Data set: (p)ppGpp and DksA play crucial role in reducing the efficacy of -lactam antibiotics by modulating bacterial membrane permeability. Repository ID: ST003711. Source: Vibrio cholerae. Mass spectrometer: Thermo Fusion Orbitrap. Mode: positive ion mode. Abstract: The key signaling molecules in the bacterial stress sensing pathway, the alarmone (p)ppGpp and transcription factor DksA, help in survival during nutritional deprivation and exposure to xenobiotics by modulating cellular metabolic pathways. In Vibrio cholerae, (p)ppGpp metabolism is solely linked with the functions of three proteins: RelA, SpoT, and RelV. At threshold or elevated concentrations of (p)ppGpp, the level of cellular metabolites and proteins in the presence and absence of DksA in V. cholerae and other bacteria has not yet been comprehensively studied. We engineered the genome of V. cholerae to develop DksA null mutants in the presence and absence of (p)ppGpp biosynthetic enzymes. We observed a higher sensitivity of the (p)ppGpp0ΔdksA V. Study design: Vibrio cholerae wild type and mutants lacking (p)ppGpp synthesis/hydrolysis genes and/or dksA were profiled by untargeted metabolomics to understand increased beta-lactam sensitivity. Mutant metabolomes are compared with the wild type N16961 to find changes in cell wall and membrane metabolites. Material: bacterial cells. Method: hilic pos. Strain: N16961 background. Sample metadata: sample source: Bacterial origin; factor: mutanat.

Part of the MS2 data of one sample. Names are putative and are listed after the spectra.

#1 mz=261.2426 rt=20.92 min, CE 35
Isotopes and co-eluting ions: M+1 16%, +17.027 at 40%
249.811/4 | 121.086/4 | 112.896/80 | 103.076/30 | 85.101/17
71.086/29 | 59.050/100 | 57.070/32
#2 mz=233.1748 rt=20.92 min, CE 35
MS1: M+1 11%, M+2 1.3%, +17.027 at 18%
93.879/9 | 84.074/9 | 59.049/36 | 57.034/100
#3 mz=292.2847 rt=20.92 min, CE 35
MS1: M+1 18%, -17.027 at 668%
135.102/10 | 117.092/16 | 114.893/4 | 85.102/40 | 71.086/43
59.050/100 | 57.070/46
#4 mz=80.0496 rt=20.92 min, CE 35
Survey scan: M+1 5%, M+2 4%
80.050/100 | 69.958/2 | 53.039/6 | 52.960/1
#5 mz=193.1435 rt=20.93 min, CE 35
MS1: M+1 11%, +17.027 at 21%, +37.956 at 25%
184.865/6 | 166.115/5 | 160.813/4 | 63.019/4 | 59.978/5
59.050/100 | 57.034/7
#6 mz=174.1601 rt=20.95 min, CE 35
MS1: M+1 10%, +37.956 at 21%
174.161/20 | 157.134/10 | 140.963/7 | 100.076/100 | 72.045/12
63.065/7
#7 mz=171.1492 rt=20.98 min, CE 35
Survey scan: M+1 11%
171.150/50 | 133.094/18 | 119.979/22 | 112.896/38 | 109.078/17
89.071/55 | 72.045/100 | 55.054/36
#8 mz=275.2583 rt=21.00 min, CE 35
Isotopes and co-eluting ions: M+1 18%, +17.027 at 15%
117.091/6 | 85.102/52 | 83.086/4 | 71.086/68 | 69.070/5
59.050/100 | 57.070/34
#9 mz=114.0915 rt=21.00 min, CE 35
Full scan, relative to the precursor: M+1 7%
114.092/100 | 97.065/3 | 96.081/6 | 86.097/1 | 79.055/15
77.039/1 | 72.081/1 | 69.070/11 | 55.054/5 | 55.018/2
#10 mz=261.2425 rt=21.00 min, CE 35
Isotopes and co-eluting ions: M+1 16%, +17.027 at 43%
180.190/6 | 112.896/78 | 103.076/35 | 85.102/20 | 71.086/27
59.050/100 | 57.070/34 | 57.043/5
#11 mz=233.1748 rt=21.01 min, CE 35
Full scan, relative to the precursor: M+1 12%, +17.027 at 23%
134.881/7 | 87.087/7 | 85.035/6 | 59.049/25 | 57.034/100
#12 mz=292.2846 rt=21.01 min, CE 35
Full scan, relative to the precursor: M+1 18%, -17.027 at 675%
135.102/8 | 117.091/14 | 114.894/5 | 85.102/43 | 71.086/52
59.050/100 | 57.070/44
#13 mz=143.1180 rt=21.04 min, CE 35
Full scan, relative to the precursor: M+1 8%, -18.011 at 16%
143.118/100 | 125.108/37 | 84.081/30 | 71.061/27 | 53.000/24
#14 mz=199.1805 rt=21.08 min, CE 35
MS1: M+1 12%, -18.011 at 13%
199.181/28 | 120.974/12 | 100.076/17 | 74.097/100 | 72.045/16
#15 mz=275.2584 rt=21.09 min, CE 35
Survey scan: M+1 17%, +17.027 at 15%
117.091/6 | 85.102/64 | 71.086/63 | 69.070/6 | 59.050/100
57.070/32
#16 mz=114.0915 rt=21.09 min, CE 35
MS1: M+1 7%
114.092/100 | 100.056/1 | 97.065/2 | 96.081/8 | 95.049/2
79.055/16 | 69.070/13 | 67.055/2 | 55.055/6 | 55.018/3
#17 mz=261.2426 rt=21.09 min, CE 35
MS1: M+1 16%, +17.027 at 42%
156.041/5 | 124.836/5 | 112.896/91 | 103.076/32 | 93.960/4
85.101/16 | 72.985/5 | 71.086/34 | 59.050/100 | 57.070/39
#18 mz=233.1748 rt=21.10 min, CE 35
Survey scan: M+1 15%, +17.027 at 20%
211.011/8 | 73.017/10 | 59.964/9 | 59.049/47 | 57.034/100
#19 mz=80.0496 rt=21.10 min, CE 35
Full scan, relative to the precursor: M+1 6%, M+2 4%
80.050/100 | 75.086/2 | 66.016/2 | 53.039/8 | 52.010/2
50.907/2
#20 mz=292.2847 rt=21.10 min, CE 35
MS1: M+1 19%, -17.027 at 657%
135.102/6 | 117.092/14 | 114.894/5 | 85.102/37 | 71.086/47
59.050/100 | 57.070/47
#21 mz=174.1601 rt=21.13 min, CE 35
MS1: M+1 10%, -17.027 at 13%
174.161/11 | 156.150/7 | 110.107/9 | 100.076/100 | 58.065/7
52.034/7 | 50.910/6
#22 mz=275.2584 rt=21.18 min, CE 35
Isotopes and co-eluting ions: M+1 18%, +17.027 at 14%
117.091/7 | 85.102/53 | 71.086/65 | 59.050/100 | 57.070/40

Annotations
1 (261.2426): Likely formula C15H32O3 ([M+H]+, ion C15H33O3+). Likely class: Organooxygen compounds.
Chance of each structure for C15H32O3 [M+H]+: 1-[2-(2-methoxyethoxy)ethoxy]decane, CCCCCCCCCCOCCOCCOC (45%); other (55%)
Assigned peaks: 121.086: C5H13O3+; 103.076: C5H11O2+; 85.101: C6H13+; 71.086: C5H11+; 59.050: C3H7O+; 57.070: C4H9+
2 (233.1748): Composition C12H25O4+; not identified further.
Chance of each structure: CC=COC(C)COCC(C)OCC(C)O as [M+H]+ (in silico) (7%); CC=COCC(C)OCC(C)OCC(C)O as [M+H]+ (5%); Tetrapropylene glycol, CC(O)COC(C)COC(C)COC(C)CO as [M+H-H2O]+ (5%); 3-[3-(3-prop-2-enoxypropoxy)propoxy]propan-1-ol, C=CCOCCCOCCCOCCCO as [M+H]+ (4%); other (79%)
Assigned peaks: 59.049: C3H7O+; 57.034: C3H5O+
3 (292.2847): Likely formula C16H34O3 ([M+NH4]+, ion C16H38NO3+).
Assigned peaks: 135.102: C6H15O3+; 117.092: C6H13O2+; 85.102: C6H13+; 71.086: C5H11+; 59.050: C3H7O+; 57.070: C4H9+
4 (80.0496): Composition C5H6N+; not identified further.
Assigned peaks: 80.050: C5H6N+ (precursor); 53.039: C4H5+ loss of HCN
5 (193.1435): Composition C9H21O4+; not identified further.
Chance of each structure for C9H20O4 [M+H]+: 2-[2-(2-hydroxypropoxy)propoxy]propan-1-ol, CC(O)COC(C)COC(C)CO (20%); CC(CO)OCCCOCCCO (in silico) (4%); 2-[2-(1-hydroxypropan-2-yloxy)propoxy]propan-1-ol, CC(CO)OCC(C)OC(C)CO (3%); CCOCCC(OCC)OCCO (in silico) (3%); other (70%)
Assigned peaks: 59.050: C3H7O+; 57.034: C3H5O+
6 (174.1601): Likely formula C8H19N3O ([M+H]+, ion C8H20N3O+). Likely class: Carboxylic acids and derivatives.
Chance of each structure for C8H19N3O [M+H]+: N-[3-(3-aminopropylamino)propyl]acetamide, CC(=O)NCCCNCCCN (27%); other (73%)
Assigned peaks: 174.161: C8H20N3O+ (precursor); 157.134: C8H17N2O+ loss of NH3; 100.076: C5H10NO+ loss of C3H10N2; 72.045: C3H6NO+
7 (171.1492): Likely formula C9H18N2O ([M+H]+, ion C9H19N2O+).
Chance of each structure for C9H18N2O [M+H]+: 3-Cyclohexyl-1,1-dimethylurea, CN(C)C(=O)NC1CCCCC1 (25%); other (75%)
Assigned peaks: 171.150: C9H19N2O+ (precursor); 109.078: C6H9N2+ loss of C3H10O; 89.071: C3H9N2O+ loss of C6H10; 72.045: C3H6NO+ loss of C6H13N; 55.054: C4H7+
8 (275.2583): Likely formula C16H34O3 ([M+H]+, ion C16H35O3+).
Chance of each structure for C16H34O3 [M+H]+: 1-(1-decoxypropan-2-yloxy)propan-2-ol, CCCCCCCCCCOCC(C)OCC(C)O (11%); CC(C)CCCC(C)CCOCC(C)OCC(C)O (in silico) (8%); other (81%)
Assigned peaks: 117.091: C6H13O2+; 85.102: C6H13+; 83.086: C6H11+; 71.086: C5H11+; 69.070: C5H9+; 59.050: C3H7O+; 57.070: C4H9+
9 (114.0915): Composition C6H12NO+; not identified further.
Assigned peaks: 114.092: C6H12NO+ (precursor); 97.065: C6H9O+ loss of NH3; 96.081: C6H10N+ loss of H2O; 86.097: C5H12N+ loss of CO; 79.055: C6H7+ loss of H2O + NH3; 72.081: C4H10N+ loss of C2H2O; 69.070: C5H9+ loss of CH3NO; 55.054: C4H7+ loss of C2H5NO; 55.018: C3H3O+ loss of C3H9N
10 (261.2425): Likely formula C15H32O3 ([M+H]+, ion C15H33O3+). Likely class: Organooxygen compounds.
Chance of each structure for C15H32O3 [M+H]+: 1-[2-(2-methoxyethoxy)ethoxy]decane, CCCCCCCCCCOCCOCCOC (45%); other (55%)
Assigned peaks: 103.076: C5H11O2+; 85.102: C6H13+; 71.086: C5H11+; 59.050: C3H7O+; 57.070: C4H9+
11 (233.1748): Composition C12H25O4+; not identified further.
Chance of each structure: Tetrapropylene glycol, CC(O)COC(C)COC(C)COC(C)CO as [M+H-H2O]+ (7%); CC=COC(C)COCC(C)OCC(C)O as [M+H]+ (in silico) (4%); other (89%)
Assigned peaks: 59.049: C3H7O+; 57.034: C3H5O+
12 (292.2846): Likely formula C16H34O3 ([M+NH4]+, ion C16H38NO3+).
Assigned peaks: 135.102: C6H15O3+; 117.091: C6H13O2+; 85.102: C6H13+; 71.086: C5H11+; 59.050: C3H7O+; 57.070: C4H9+
13 (143.1180): Likely formula C7H14N2O ([M+H]+, ion C7H15N2O+).
Assigned peaks: 143.118: C7H15N2O+ (precursor); 125.108: C7H13N2+ loss of H2O; 84.081: C5H10N+ loss of C2H5NO; 71.061: C3H7N2+ loss of C4H8O
14 (199.1805): Likely formula C11H22N2O ([M+H]+, ion C11H23N2O+). Likely class: Organic carbonic acids and derivatives.
Chance of each structure for C11H22N2O [M+H]+: 3-cyclohexyl-1,1-diethylurea, CCN(CC)C(=O)NC1CCCCC1 (20%); other (80%)
Assigned peaks: 199.181: C11H23N2O+ (precursor); 100.076: C5H10NO+ loss of C6H13N; 74.097: C4H12N+; 72.045: C3H6NO+
15 (275.2584): Likely formula C16H34O3 ([M+H]+, ion C16H35O3+).
Chance of each structure for C16H34O3 [M+H]+: 1-(1-decoxypropan-2-yloxy)propan-2-ol, CCCCCCCCCCOCC(C)OCC(C)O (11%); CC(C)CCCC(C)CCOCC(C)OCC(C)O (in silico) (8%); other (81%)
Assigned peaks: 117.091: C6H13O2+; 85.102: C6H13+; 71.086: C5H11+; 69.070: C5H9+; 59.050: C3H7O+; 57.070: C4H9+
16 (114.0915): Composition C6H12NO+; not identified further.
Assigned peaks: 114.092: C6H12NO+ (precursor); 97.065: C6H9O+ loss of NH3; 96.081: C6H10N+ loss of H2O; 79.055: C6H7+ loss of H2O + NH3; 69.070: C5H9+ loss of CH3NO; 67.055: C5H7+ loss of CH5NO; 55.055: C4H7+ loss of C2H5NO; 55.018: C3H3O+ loss of C3H9N
17 (261.2426): Likely formula C15H32O3 ([M+H]+, ion C15H33O3+). Likely class: Organooxygen compounds.
Chance of each structure for C15H32O3 [M+H]+: 1-[2-(2-methoxyethoxy)ethoxy]decane, CCCCCCCCCCOCCOCCOC (45%); other (55%)
Assigned peaks: 103.076: C5H11O2+; 85.101: C6H13+; 71.086: C5H11+; 59.050: C3H7O+; 57.070: C4H9+
18 (233.1748): Composition C12H25O4+; not identified further.
Chance of each structure: 3-[3-(3-prop-2-enoxypropoxy)propoxy]propan-1-ol, C=CCOCCCOCCCOCCCO as [M+H]+ (8%); Tetrapropylene glycol, CC(O)COC(C)COC(C)COC(C)CO as [M+H-H2O]+ (6%); CC=COC(C)COCC(C)OCC(C)O as [M+H]+ (in silico) (4%); other (82%)
Assigned peaks: 59.049: C3H7O+; 57.034: C3H5O+
19 (80.0496): Composition C5H6N+; not identified further.
Assigned peaks: 80.050: C5H6N+ (precursor); 53.039: C4H5+ loss of HCN
20 (292.2847): Likely formula C16H34O3 ([M+NH4]+, ion C16H38NO3+).
Assigned peaks: 135.102: C6H15O3+; 117.092: C6H13O2+; 85.102: C6H13+; 71.086: C5H11+; 59.050: C3H7O+; 57.070: C4H9+
21 (174.1601): Likely formula C8H19N3O ([M+H]+, ion C8H20N3O+). Likely class: Carboxylic acids and derivatives.
Chance of each structure for C8H19N3O [M+H]+: N-[3-(3-aminopropylamino)propyl]acetamide, CC(=O)NCCCNCCCN (63%); other (37%)
Assigned peaks: 174.161: C8H20N3O+ (precursor); 156.150: C8H18N3+ loss of H2O; 100.076: C5H10NO+ loss of C3H10N2; 58.065: C3H8N+
22 (275.2584): Likely formula C16H34O3 ([M+H]+, ion C16H35O3+).
Chance of each structure for C16H34O3 [M+H]+: 1-(1-decoxypropan-2-yloxy)propan-2-ol, CCCCCCCCCCOCC(C)OCC(C)O (11%); CC(C)CCCC(C)CCOCC(C)OCC(C)O (in silico) (8%); other (81%)
Assigned peaks: 117.091: C6H13O2+; 85.102: C6H13+; 71.086: C5H11+; 59.050: C3H7O+; 57.070: C4H9+
